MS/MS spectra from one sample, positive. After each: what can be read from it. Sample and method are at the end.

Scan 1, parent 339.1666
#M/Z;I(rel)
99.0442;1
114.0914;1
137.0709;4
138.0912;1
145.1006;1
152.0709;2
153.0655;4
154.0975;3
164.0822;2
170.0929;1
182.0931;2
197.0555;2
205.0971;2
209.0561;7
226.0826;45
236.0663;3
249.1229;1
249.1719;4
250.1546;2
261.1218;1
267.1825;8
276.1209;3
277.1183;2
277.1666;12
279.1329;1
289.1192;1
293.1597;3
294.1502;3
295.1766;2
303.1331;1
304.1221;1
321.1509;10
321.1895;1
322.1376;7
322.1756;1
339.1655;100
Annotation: Ion formula probably C15H23N4O5+. Retention time: 148 s.
Peak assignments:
- 137.0709 = C7H9N2O+
- 153.0655 = C7H9N2O2+
- 154.0975 = C7H12N3O+
- 164.0822 = C8H10N3O+
- 197.0555 = C8H9N2O4+
- 209.0561 = C9H9N2O4+
- 226.0826 = C9H12N3O4+
- 236.0663 = C10H10N3O4+
- 249.1719 = C13H21N4O+ (loss of C2H2O4)
- 250.1546 = C13H20N3O2+ (loss of C2H3NO3)
- 267.1825 = C13H23N4O2+ (loss of C2O3)
- 277.1666 = C14H21N4O2+ (loss of CH2O3)
- 295.1766 = C14H23N4O3+ (loss of CO2)
- 339.1655 = C15H23N4O5+ (precursor)

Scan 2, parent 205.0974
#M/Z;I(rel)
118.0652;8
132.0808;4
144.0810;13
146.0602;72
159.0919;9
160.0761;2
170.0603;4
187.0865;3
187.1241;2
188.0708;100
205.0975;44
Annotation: Level 2: Tryptophan | C11H12N2O2 | [M+H]+ | NC(Cc1c[nH]c2ccccc12)C(=O)O The isomer O=C(O)CNCc1c[nH]c2ccccc12 fits about as well. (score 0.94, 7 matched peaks). Retention time: 148 s.
Peak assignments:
- 118.0652 = C8H8N+ (loss of C3H5NO2)
- 132.0808 = C9H10N+ (loss of C2H3NO2)
- 144.0810 = C10H10N+ (loss of CH3NO2)
- 146.0602 = C9H8NO+ (loss of C2H5NO)
- 159.0919 = C10H11N2+ (loss of CH2O2)
- 160.0761 = C10H10NO+ (loss of CH3NO)
- 170.0603 = C11H8NO+ (loss of H2O + NH3)
- 188.0708 = C11H10NO2+ (loss of NH3)
- 205.0975 = C11H13N2O2+ (precursor)

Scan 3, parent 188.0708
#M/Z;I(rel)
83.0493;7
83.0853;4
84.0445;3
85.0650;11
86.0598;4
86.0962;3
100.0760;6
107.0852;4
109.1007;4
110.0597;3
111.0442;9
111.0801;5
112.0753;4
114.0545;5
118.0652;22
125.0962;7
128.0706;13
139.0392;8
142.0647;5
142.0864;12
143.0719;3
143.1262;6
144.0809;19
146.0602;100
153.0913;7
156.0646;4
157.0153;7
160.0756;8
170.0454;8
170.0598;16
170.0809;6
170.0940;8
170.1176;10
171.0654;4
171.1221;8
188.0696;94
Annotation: The ion is C11H10NO2+. Retention time: 149 s.
Peak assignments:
- 83.0493 = C5H7O+
- 111.0442 = C6H7O2+ (loss of C5H3N)
- 118.0652 = C8H8N+ (loss of C3H2O2)
- 142.0647 = C10H8N+ (loss of CH2O2)
- 144.0809 = C10H10N+ (loss of CO2)
- 146.0602 = C9H8NO+ (loss of C2H2O)
- 160.0756 = C10H10NO+ (loss of CO)
- 170.0598 = C11H8NO+ (loss of H2O)
- 188.0696 = C11H10NO2+ (precursor)

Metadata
Source given for the study: Ocean Environmental Samples
Instrument: Q Exactive
Study design: Environmental ocean samples from the California Current Ecosystem P2107 cruise were analysed by untargeted LC-MS as part of a colimitation study. Runs include field samples, blanks, pooled QC and domoic acid-related standards.
Method: Q Exactive
Study: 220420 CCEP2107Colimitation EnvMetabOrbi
